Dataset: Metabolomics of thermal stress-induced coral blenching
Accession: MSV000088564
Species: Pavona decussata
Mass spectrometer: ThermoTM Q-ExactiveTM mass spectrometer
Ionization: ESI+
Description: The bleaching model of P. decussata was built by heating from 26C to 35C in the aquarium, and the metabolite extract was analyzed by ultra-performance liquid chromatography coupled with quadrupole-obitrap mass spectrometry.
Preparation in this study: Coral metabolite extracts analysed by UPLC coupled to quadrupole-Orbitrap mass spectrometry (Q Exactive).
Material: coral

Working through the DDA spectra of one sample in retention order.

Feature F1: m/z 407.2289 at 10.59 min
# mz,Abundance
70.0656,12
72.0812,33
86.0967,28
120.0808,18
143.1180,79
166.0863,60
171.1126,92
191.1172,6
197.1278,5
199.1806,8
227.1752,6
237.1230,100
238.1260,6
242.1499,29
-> C20H31N4O5+; most likely C20H30N4O5 as [M+H]+. No structure assigned. Class: Polypeptides. Confidence 1.00.
Fragment ions: 242.1499 C11H20N3O3+ loss of C9H11NO2; 237.1230 C12H17N2O3+ loss of C8H14N2O2; 227.1752 C12H23N2O2+ loss of C8H8N2O3; 199.1806 C11H23N2O+; 171.1126 C8H15N2O2+; 166.0863 C9H12NO2+; 143.1180 C7H15N2O+; 120.0808 C8H10N+; 86.0967 C5H12N+; 72.0812 C4H10N+; 70.0656 C4H8N+
Structure candidates for C20H30N4O5 [M+H]+, most likely first: CC(N)C(=O)NC(C(=O)NC(C)C(=O)NC(Cc1ccccc1)C(=O)O)C(C)C (30%); CC(NC(=O)C(C)NC(=O)C(N)C(C)C)C(=O)NC(Cc1ccccc1)C(=O)O (28%); other (42%)

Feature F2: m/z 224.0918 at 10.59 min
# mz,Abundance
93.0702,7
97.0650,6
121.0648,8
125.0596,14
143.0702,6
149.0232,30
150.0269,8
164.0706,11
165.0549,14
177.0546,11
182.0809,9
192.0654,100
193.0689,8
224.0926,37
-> Composition C11H14NO4+; not identified further. Confidence 0.96.
Fragment ions: 224.0926 C11H14NO4+ (precursor); 192.0654 C10H10NO3+ loss of CH4O; 182.0809 C9H12NO3+ loss of C2H2O; 177.0546 C10H9O3+ loss of CH5NO; 165.0549 C9H9O3+ loss of C2H5NO; 164.0706 C9H10NO2+ loss of C2H4O2; 149.0232 C8H5O3+ loss of C3H9NO; 143.0702 C7H11O3+ loss of C4H3NO; 125.0596 C7H9O2+ loss of C4H5NO2; 121.0648 C8H9O+ loss of C3H5NO3; 97.0650 C6H9O+ loss of C5H5NO3; 93.0702 C7H9+ loss of C4H5NO4

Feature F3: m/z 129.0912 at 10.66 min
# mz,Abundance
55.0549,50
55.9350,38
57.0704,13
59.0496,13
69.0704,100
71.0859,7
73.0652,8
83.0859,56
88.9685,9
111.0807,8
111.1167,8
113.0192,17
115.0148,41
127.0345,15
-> C7H13O2+; most likely C7H12O2 as [M+H]+. No structure assigned. Confidence 0.96.
Fragment ions: 111.0807 C7H11O+ loss of H2O; 83.0859 C6H11+ loss of CH2O2; 73.0652 C4H9O+ loss of C3H4O; 71.0859 C5H11+ loss of C2H2O2; 69.0704 C5H9+ loss of C2H4O2; 59.0496 C3H7O+ loss of C4H6O; 57.0704 C4H9+ loss of C3H4O2; 55.0549 C4H7+ loss of C3H6O2

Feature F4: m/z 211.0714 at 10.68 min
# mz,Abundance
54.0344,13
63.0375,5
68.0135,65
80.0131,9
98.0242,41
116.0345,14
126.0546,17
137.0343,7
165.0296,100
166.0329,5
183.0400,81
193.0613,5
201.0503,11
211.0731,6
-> C9H11N2O4+; most likely C9H10N2O4 as [M+H]+. No structure assigned. Class: Carboxylic acids and derivatives. Confidence 0.82.
Fragment ions: 211.0731 C9H11N2O4+ (precursor); 193.0613 C9H9N2O3+ loss of H2O; 183.0400 C7H7N2O4+ loss of C2H4; 165.0296 C7H5N2O3+ loss of C2H6O; 137.0343 C6H5N2O2+ loss of C3H6O2; 126.0546 C6H8NO2+ loss of C3H3NO2; 116.0345 C4H6NO3+ loss of C5H5NO; 98.0242 C4H4NO2+ loss of C5H7NO2; 80.0131 C4H2NO+ loss of C5H9NO3; 68.0135 C3H2NO+ loss of C6H9NO3; 54.0344 C3H4N+ loss of C6H7NO4
Structure candidates for C9H10N2O4 [M+H]+, most likely first: CCOC(=O)C(C#N)COC(=O)CC#N (in silico) (11%); 3-(2-cyanoacetyl)oxypropyl 2-cyanoacetate, N#CCC(=O)OCCCOC(=O)CC#N (4%); other (85%)

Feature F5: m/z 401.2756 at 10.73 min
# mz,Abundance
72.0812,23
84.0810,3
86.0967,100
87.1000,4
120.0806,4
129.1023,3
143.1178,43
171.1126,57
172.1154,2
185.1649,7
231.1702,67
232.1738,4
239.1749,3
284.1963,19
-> C19H37N4O5+; most likely C19H36N4O5 as [M+H]+. No structure assigned. Confidence 1.00.
Fragment ions: 231.1702 C11H23N2O3+ loss of C8H14N2O2; 185.1649 C10H21N2O+; 171.1126 C8H15N2O2+; 143.1178 C7H15N2O+; 120.0806 C8H10N+; 86.0967 C5H12N+; 72.0812 C4H10N+

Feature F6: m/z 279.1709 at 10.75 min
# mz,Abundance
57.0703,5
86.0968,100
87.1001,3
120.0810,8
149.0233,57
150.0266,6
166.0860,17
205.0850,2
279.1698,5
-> C15H23N2O3+; most likely C15H22N2O3 as [M+H]+. No structure assigned. Class: Carboxylic acids and derivatives. Confidence 0.99.
Fragment ions: 279.1698 C15H23N2O3+ (precursor); 166.0860 C9H12NO2+ loss of C6H11NO; 149.0233 C8H5O3+ loss of C7H18N2; 120.0810 C8H10N+ loss of C7H13NO3; 86.0968 C5H12N+ loss of C10H11NO3; 57.0703 C4H9+
Structure candidates for C15H22N2O3 [M+H]+, most likely first: H-Ile-Phe, CCC(C)C(N)C(=O)NC(Cc1ccccc1)C(=O)O (17%); H-Leu-Phe-OH, CC(C)CC(N)C(=O)NC(Cc1ccccc1)C(=O)O (6%); other (77%)

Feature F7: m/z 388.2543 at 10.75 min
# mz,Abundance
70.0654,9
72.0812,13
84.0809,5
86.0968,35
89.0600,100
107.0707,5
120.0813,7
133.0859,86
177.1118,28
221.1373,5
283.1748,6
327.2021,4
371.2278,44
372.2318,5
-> Composition C16H38NO9+; not identified further. Class: Organooxygen compounds. Confidence 0.99.
Fragment ions: 371.2278 C16H35O9+ loss of NH3; 327.2021 C14H31O8+ loss of C2H7NO; 283.1748 C12H27O7+ loss of C4H11NO2; 177.1118 C8H17O4+; 133.0859 C6H13O3+; 107.0707 C4H11O3+; 89.0600 C4H9O2+

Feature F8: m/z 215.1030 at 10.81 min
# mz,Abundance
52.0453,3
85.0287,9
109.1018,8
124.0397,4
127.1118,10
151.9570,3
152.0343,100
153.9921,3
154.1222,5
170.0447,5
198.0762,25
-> C9H15N2O4+; most likely C9H11NO4 as [M+NH4]+. No structure assigned. Confidence 0.96.
Fragment ions: 198.0762 C9H12NO4+ loss of NH3; 170.0447 C7H8NO4+ loss of C2H7N; 152.0343 C7H6NO3+ loss of C2H9NO; 127.1118 C8H15O+ loss of CN2O3; 109.1018 C8H13+ loss of CH2N2O4; 85.0287 C4H5O2+ loss of C5H10N2O2

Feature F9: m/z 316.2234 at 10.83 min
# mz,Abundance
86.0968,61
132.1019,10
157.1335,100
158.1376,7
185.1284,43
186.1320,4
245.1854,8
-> C15H30N3O4+; most likely C15H29N3O4 as [M+H]+. No structure assigned. Confidence 0.99.
Fragment ions: 185.1284 C9H17N2O2+ loss of C6H13NO2; 157.1335 C8H17N2O+ loss of C7H13NO3; 132.1019 C6H14NO2+ loss of C9H16N2O2; 86.0968 C5H12N+
Structure candidates for C15H29N3O4 [M+H]+, most likely first: Ala-Ile-Ile, CCC(C)C(NC(=O)C(NC(=O)C(C)N)C(C)CC)C(=O)O (8%); Ala-Ile-Leu, CCC(C)C(NC(=O)C(C)N)C(=O)NC(CC(C)C)C(=O)O (6%); Ala-Leu-Ile, CCC(C)C(NC(=O)C(CC(C)C)NC(=O)C(C)N)C(=O)O (5%); Ala-Leu-Leu, CC(C)CC(NC(=O)C(CC(C)C)NC(=O)C(C)N)C(=O)O (3%); other (78%)

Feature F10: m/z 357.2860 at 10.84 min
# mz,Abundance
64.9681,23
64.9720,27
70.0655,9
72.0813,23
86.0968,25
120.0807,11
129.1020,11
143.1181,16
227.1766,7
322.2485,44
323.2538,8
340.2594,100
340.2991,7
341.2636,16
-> Composition C18H37N4O3+; not identified further. Confidence 0.96.
Fragment ions: 340.2594 C18H34N3O3+ loss of NH3; 322.2485 C18H32N3O2+ loss of H2O + NH3; 227.1766 C12H23N2O2+ loss of C6H14N2O; 143.1181 C7H15N2O+; 129.1020 C6H13N2O+; 120.0807 C8H10N+; 86.0968 C5H12N+; 72.0813 C4H10N+; 70.0655 C4H8N+
Structure candidates for C18H33N3O3 [M+NH4]+, most likely first: O=C1CCCCCNC(=O)CCCCCNC(=O)CCCCCN1 (10%); 3,6,9-tris(2-methylpropyl)-1,4,7-triazonane-2,5,8-trione, CC(C)CC1NC(=O)C(CC(C)C)NC(=O)C(CC(C)C)NC1=O (in silico) (7%); other (83%)

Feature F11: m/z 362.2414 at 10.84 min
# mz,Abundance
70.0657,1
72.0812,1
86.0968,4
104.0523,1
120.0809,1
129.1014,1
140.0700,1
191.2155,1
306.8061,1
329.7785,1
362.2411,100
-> Composition C18H33N3NaO3+; not identified further. This ion alone may not settle the call. Confidence 0.94.
Fragment ions: 362.2411 C18H33N3NaO3+ (precursor); 140.0700 C7H10NO2+; 120.0809 C8H10N+; 86.0968 C5H12N+; 72.0812 C4H10N+; 70.0657 C4H8N+

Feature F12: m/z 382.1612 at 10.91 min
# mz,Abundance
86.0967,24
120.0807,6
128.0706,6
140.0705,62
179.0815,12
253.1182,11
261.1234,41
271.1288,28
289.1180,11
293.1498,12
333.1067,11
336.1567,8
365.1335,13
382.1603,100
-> C17H24N3O7+; most likely C17H23N3O7 as [M+H]+. No structure assigned. Confidence 0.70.
Fragment ions: 382.1603 C17H24N3O7+ (precursor); 336.1567 C16H22N3O5+ loss of CH2O2; 293.1498 C15H21N2O4+ loss of C2H3NO3; 289.1180 C15H17N2O4+ loss of C2H7NO3; 271.1288 C12H19N2O5+ loss of C5H5NO2; 261.1234 C14H17N2O3+ loss of C3H7NO4; 253.1182 C12H17N2O4+ loss of C5H7NO3; 179.0815 C9H11N2O2+; 140.0705 C7H10NO2+; 128.0706 C6H10NO2+; 120.0807 C8H10N+; 86.0967 C5H12N+

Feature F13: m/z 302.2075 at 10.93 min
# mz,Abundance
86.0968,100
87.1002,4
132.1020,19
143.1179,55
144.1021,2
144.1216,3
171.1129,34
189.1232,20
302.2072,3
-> C14H28N3O4+; most likely C14H27N3O4 as [M+H]+. No structure assigned. Confidence 0.98.
Fragment ions: 302.2072 C14H28N3O4+ (precursor); 189.1232 C8H17N2O3+ loss of C6H11NO; 171.1129 C8H15N2O2+ loss of C6H13NO2; 143.1179 C7H15N2O+ loss of C7H13NO3; 132.1020 C6H14NO2+ loss of C8H14N2O2; 86.0968 C5H12N+
Structure candidates for C14H27N3O4 [M+H]+, most likely first: CC(C)CC(N)C(=O)NCC(=O)NC(CC(C)C)C(=O)O (13%); Leu-Gly-Ile, CCC(C)C(NC(=O)CNC(=O)C(N)CC(C)C)C(=O)O (8%); Ile-Gly-Leu, CCC(C)C(N)C(=O)NCC(=O)NC(CC(C)C)C(=O)O (7%); Ile-Gly-Ile, CCC(C)C(N)C(=O)NCC(=O)NC(C(=O)O)C(C)CC (5%); other (67%)

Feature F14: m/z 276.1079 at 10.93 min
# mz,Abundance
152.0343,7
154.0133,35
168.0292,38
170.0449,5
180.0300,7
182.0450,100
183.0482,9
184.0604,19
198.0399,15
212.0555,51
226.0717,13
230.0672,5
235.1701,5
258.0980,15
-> Composition C11H18NO7+; not identified further. Confidence 0.92.
Fragment ions: 258.0980 C11H16NO6+ loss of H2O; 230.0672 C9H12NO6+ loss of C2H6O; 226.0717 C10H12NO5+ loss of CH6O2; 212.0555 C9H10NO5+ loss of C2H8O2; 198.0399 C8H8NO5+ loss of C3H10O2; 184.0604 C8H10NO4+ loss of C3H8O3; 182.0450 C8H8NO4+ loss of C3H10O3; 180.0300 C8H6NO4+ loss of C3H12O3; 170.0449 C7H8NO4+ loss of C4H10O3

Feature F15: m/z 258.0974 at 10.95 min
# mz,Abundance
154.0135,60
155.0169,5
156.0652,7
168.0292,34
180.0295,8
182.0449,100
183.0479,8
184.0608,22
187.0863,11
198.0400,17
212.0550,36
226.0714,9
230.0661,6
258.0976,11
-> C11H16NO6+; most likely C11H15NO6 as [M+H]+. No structure assigned. Confidence 0.91.
Fragment ions: 258.0976 C11H16NO6+ (precursor); 230.0661 C9H12NO6+ loss of C2H4; 226.0714 C10H12NO5+ loss of CH4O; 212.0550 C9H10NO5+ loss of C2H6O; 198.0400 C8H8NO5+ loss of C3H8O; 184.0608 C8H10NO4+ loss of C3H6O2; 182.0449 C8H8NO4+ loss of C3H8O2; 180.0295 C8H6NO4+ loss of C3H10O2; 168.0292 C7H6NO4+ loss of C4H10O2; 156.0652 C7H10NO3+ loss of C4H6O3; 154.0135 C6H4NO4+ loss of C5H12O2

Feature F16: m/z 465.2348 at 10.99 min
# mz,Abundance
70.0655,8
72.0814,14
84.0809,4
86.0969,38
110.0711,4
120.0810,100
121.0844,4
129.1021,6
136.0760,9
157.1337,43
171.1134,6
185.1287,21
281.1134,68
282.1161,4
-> C22H33N4O7+; most likely C22H32N4O7 as [M+H]+. No structure assigned. Confidence 0.95.
Fragment ions: 281.1134 C13H17N2O5+ loss of C9H16N2O2; 185.1287 C9H17N2O2+; 171.1134 C8H15N2O2+; 157.1337 C8H17N2O+; 136.0760 C8H10NO+; 129.1021 C6H13N2O+; 120.0810 C8H10N+; 86.0969 C5H12N+; 72.0814 C4H10N+; 70.0655 C4H8N+
Structure candidates for C22H32N4O7 [M+H]+, most likely first: CC(C)CC(NC(=O)C(C)N)C(=O)NC(CC(=O)O)C(=O)NC(Cc1ccccc1)C(=O)O (in silico) (14%); CCC(C)C(NC(=O)C(C)N)C(=O)NC(CC(=O)O)C(=O)NC(Cc1ccccc1)C(=O)O (in silico) (3%); other (83%)

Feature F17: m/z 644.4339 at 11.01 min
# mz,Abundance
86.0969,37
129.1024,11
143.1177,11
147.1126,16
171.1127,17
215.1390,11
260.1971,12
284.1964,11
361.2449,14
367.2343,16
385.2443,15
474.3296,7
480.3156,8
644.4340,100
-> C30H58N7O8+; most likely C30H57N7O8 as [M+H]+. No structure assigned. Confidence 0.94.
Fragment ions: 644.4340 C30H58N7O8+ (precursor); 480.3156 C19H42N7O7+ loss of C11H16O; 474.3296 C22H44N5O6+ loss of C8H14N2O2; 385.2443 C18H33N4O5+; 361.2449 C16H33N4O5+; 260.1971 C12H26N3O3+; 215.1390 C10H19N2O3+; 171.1127 C8H15N2O2+; 147.1126 C6H15N2O2+; 143.1177 C7H15N2O+; 129.1024 C6H13N2O+; 86.0969 C5H12N+

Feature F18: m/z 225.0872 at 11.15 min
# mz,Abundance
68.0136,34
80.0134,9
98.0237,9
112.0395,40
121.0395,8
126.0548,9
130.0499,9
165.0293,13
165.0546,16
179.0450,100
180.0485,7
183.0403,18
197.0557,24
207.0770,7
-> C10H13N2O4+; most likely C10H12N2O4 as [M+H]+. No structure assigned. Confidence 0.90.
Fragment ions: 207.0770 C10H11N2O3+ loss of H2O; 197.0557 C8H9N2O4+ loss of C2H4; 183.0403 C7H7N2O4+ loss of C3H6; 179.0450 C8H7N2O3+ loss of C2H6O; 165.0546 C9H9O3+ loss of CH4N2O; 165.0293 C7H5N2O3+ loss of C3H8O; 130.0499 C5H8NO3+ loss of C5H5NO; 126.0548 C6H8NO2+ loss of C4H5NO2; 121.0395 C6H5N2O+ loss of C4H8O3; 112.0395 C5H6NO2+ loss of C5H7NO2; 98.0237 C4H4NO2+ loss of C6H9NO2; 80.0134 C4H2NO+ loss of C6H11NO3; 68.0136 C3H2NO+ loss of C7H11NO3

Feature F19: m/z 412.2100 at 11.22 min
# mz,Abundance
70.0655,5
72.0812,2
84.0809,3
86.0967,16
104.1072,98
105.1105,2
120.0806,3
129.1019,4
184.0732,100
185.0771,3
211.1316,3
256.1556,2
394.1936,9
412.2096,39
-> C17H35NO8P+; most likely C17H34NO8P as [M+H]+. No structure assigned. Confidence 0.93.
Fragment ions: 412.2096 C17H35NO8P+ (precursor); 184.0732 C5H15NO4P+; 104.1072 C5H14NO+; 86.0967 C5H12N+; 70.0655 C4H8N+

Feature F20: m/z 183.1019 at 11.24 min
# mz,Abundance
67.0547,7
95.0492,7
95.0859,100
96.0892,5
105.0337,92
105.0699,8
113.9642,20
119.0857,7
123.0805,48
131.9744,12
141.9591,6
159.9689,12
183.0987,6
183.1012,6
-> Composition C10H15O3+; not identified further. Confidence 0.99.
Fragment ions: 183.1012 C10H15O3+ (precursor); 123.0805 C8H11O+ loss of C2H4O2; 119.0857 C9H11+ loss of CH2O2 + H2O; 105.0699 C8H9+ loss of C2H6O3; 105.0337 C7H5O+ loss of C3H10O2; 95.0859 C7H11+ loss of C3H4O3; 95.0492 C6H7O+ loss of C4H8O2; 67.0547 C5H7+ loss of C5H8O3
Structure candidates for C10H14O3 [M+H]+, most likely first: 3-oxaspiro[5.5]undecane-2,4-dione, O=C1CC2(CCCCC2)CC(=O)O1 (24%); other (76%)

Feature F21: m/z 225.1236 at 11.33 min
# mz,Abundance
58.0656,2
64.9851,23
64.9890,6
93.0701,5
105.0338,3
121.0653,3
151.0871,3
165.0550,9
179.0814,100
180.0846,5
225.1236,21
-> C11H17N2O3+; most likely C11H16N2O3 as [M+H]+. No structure assigned. Confidence 0.91.
Fragment ions: 225.1236 C11H17N2O3+ (precursor); 179.0814 C9H11N2O2+ loss of C2H6O; 165.0550 C9H9O3+ loss of C2H8N2; 93.0701 C7H9+ loss of C4H8N2O3

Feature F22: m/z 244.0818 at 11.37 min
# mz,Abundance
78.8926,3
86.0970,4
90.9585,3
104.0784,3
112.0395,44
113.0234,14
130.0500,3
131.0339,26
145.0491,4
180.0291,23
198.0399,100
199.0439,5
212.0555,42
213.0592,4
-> C10H14NO6+; most likely C10H13NO6 as [M+H]+. No structure assigned. Confidence 0.77.
Fragment ions: 212.0555 C9H10NO5+ loss of CH4O; 198.0399 C8H8NO5+ loss of C2H6O; 180.0291 C8H6NO4+ loss of C2H8O2; 131.0339 C5H7O4+ loss of C5H7NO2; 113.0234 C5H5O3+ loss of C5H9NO3; 112.0395 C5H6NO2+ loss of C5H8O4

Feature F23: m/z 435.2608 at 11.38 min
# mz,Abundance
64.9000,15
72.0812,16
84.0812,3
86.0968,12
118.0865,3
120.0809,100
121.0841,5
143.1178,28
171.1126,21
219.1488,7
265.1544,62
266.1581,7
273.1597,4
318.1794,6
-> C22H35N4O5+; most likely C22H34N4O5 as [M+H]+. No structure assigned. Class: Polypeptides. Confidence 0.99.
Fragment ions: 265.1544 C14H21N2O3+ loss of C8H14N2O2; 219.1488 C13H19N2O+; 171.1126 C8H15N2O2+; 143.1178 C7H15N2O+; 120.0809 C8H10N+; 86.0968 C5H12N+; 72.0812 C4H10N+

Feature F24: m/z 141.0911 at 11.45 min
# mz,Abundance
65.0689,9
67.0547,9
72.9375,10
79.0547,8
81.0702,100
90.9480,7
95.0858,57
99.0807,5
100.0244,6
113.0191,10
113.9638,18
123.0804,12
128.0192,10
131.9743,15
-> Composition C8H13O2+; not identified further. Confidence 1.00.
Fragment ions: 123.0804 C8H11O+ loss of H2O; 99.0807 C6H11O+ loss of C2H2O; 95.0858 C7H11+ loss of CH2O2; 81.0702 C6H9+ loss of C2H4O2; 79.0547 C6H7+ loss of C2H6O2; 67.0547 C5H7+ loss of C3H6O2

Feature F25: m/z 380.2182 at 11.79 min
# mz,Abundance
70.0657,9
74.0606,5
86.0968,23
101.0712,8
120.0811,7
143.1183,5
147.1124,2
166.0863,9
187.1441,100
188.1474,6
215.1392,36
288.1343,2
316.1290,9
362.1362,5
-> C19H30N3O5+; most likely C19H29N3O5 as [M+H]+. No structure assigned. Class: Polypeptides. Confidence 0.98.
Fragment ions: 215.1392 C10H19N2O3+ loss of C9H11NO2; 187.1441 C9H19N2O2+ loss of C10H11NO3; 166.0863 C9H12NO2+; 143.1183 C7H15N2O+; 120.0811 C8H10N+; 101.0712 C4H9N2O+; 86.0968 C5H12N+; 74.0606 C3H8NO+; 70.0657 C4H8N+
Structure candidates for C19H29N3O5 [M+H]+, most likely first: Thr-Ile-Phe, CCC(C)C(NC(=O)C(N)C(C)O)C(=O)NC(Cc1ccccc1)C(=O)O (44%); Thr-Leu-Phe, CC(C)CC(NC(=O)C(N)C(C)O)C(=O)NC(Cc1ccccc1)C(=O)O (7%); other (49%)

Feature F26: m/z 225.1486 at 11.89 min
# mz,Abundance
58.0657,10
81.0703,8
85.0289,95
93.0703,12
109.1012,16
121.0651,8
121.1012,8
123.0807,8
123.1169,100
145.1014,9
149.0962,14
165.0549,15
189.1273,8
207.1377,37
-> Composition C13H21O3+; not identified further. Confidence 1.00.
Fragment ions: 207.1377 C13H19O2+ loss of H2O; 189.1273 C13H17O+ loss of 2 H2O; 149.0962 C10H13O+ loss of C3H8O2; 145.1014 C11H13+ loss of C2H8O3; 123.1169 C9H15+ loss of C4H6O3; 123.0807 C8H11O+ loss of C5H10O2; 121.1012 C9H13+ loss of C4H8O3; 121.0651 C8H9O+ loss of C5H12O2; 109.1012 C8H13+ loss of C5H8O3; 93.0703 C7H9+ loss of C6H12O3; 85.0289 C4H5O2+ loss of C9H16O; 81.0703 C6H9+ loss of C7H12O3

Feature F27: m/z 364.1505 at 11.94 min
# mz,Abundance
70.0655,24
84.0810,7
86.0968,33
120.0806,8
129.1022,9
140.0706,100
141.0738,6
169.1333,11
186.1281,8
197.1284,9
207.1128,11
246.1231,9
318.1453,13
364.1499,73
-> Tentative composition C17H22N3O6+. Confidence 0.53.
Fragment ions: 364.1499 C17H22N3O6+ (precursor); 318.1453 C16H20N3O4+ loss of CH2O2; 207.1128 C11H15N2O2+ loss of C6H7NO4; 197.1284 C10H17N2O2+ loss of C7H5NO4; 186.1281 C13H16N+ loss of C4H6N2O6; 169.1333 C9H17N2O+ loss of C8H5NO5; 140.0706 C7H10NO2+; 129.1022 C6H13N2O+; 120.0806 C8H10N+; 86.0968 C5H12N+; 84.0810 C5H10N+; 70.0655 C4H8N+

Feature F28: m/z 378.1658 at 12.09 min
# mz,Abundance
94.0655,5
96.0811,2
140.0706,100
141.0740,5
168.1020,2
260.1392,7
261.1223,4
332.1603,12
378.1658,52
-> C18H24N3O6+; most likely C18H23N3O6 as [M+H]+. No structure assigned. Confidence 0.72.
Fragment ions: 378.1658 C18H24N3O6+ (precursor); 332.1603 C17H22N3O4+ loss of CH2O2; 260.1392 C14H18N3O2+ loss of C4H6O4; 140.0706 C7H10NO2+; 94.0655 C6H8N+

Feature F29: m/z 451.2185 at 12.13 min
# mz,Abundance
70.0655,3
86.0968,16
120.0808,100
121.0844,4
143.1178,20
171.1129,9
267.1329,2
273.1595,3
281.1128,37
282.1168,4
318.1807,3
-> C21H31N4O7+; most likely C21H30N4O7 as [M+H]+. No structure assigned. Class: Polypeptides. Confidence 0.99.
Fragment ions: 281.1128 C13H17N2O5+ loss of C8H14N2O2; 171.1129 C8H15N2O2+; 143.1178 C7H15N2O+; 120.0808 C8H10N+; 86.0968 C5H12N+

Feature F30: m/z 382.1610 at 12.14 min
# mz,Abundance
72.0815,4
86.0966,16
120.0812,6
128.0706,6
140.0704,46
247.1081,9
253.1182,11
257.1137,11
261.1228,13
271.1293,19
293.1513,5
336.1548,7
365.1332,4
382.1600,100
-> Tentative composition C17H24N3O7+. Confidence 0.78.
Fragment ions: 382.1600 C17H24N3O7+ (precursor); 336.1548 C16H22N3O5+ loss of CH2O2; 293.1513 C15H21N2O4+ loss of C2H3NO3; 271.1293 C12H19N2O5+ loss of C5H5NO2; 257.1137 C11H17N2O5+ loss of C6H7NO2; 253.1182 C12H17N2O4+ loss of C5H7NO3; 247.1081 C13H15N2O3+ loss of C4H9NO4; 140.0704 C7H10NO2+; 128.0706 C6H10NO2+; 120.0812 C8H10N+; 86.0966 C5H12N+; 72.0815 C4H10N+

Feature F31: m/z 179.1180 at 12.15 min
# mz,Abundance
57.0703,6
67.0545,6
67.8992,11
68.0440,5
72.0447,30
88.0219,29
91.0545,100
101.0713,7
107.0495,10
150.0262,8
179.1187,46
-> Composition C10H15N2O+; not identified further. Class: Benzene and substituted derivatives. Confidence 1.00.
Fragment ions: 179.1187 C10H15N2O+ (precursor); 107.0495 C7H7O+ loss of C3H8N2; 101.0713 C4H9N2O+ loss of C6H6; 91.0545 C7H7+ loss of C3H8N2O; 72.0447 C3H6NO+ loss of C7H9N; 67.0545 C5H7+ loss of C5H8N2O; 57.0703 C4H9+ loss of C6H6N2O

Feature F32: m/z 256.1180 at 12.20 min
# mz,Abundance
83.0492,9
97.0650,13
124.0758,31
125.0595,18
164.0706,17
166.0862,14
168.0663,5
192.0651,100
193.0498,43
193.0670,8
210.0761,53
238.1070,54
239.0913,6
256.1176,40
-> C12H18NO5+; most likely C12H17NO5 as [M+H]+. No structure assigned. Confidence 0.94.
Fragment ions: 256.1176 C12H18NO5+ (precursor); 239.0913 C12H15O5+ loss of NH3; 238.1070 C12H16NO4+ loss of H2O; 210.0761 C10H12NO4+ loss of C2H6O; 193.0498 C10H9O4+ loss of C2H9NO; 192.0651 C10H10NO3+ loss of C2H8O2; 168.0663 C8H10NO3+ loss of C4H8O2; 166.0862 C9H12NO2+ loss of C3H6O3; 164.0706 C9H10NO2+ loss of C3H8O3; 125.0595 C7H9O2+ loss of C5H9NO3; 124.0758 C7H10NO+ loss of C5H8O4; 97.0650 C6H9O+ loss of C6H9NO4; 83.0492 C5H7O+ loss of C7H11NO4
Structure candidates for C12H17NO5 [M+H]+, most likely first: CCOC(=O)C1=C(C)NC2(O)CC1C1COC2O1 (13%); other (87%)

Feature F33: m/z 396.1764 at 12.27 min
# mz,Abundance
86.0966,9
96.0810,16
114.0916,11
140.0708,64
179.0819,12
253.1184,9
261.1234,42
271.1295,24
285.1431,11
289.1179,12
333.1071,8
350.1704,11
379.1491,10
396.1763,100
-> Composition C18H26N3O7+; not identified further. Confidence 0.96.
Fragment ions: 396.1763 C18H26N3O7+ (precursor); 350.1704 C17H24N3O5+ loss of CH2O2; 289.1179 C15H17N2O4+ loss of C3H9NO3; 271.1295 C12H19N2O5+ loss of C6H7NO2; 261.1234 C14H17N2O3+ loss of C4H9NO4; 253.1184 C12H17N2O4+ loss of C6H9NO3; 179.0819 C9H11N2O2+; 140.0708 C7H10NO2+; 114.0916 C6H12NO+; 96.0810 C6H10N+; 86.0966 C5H12N+
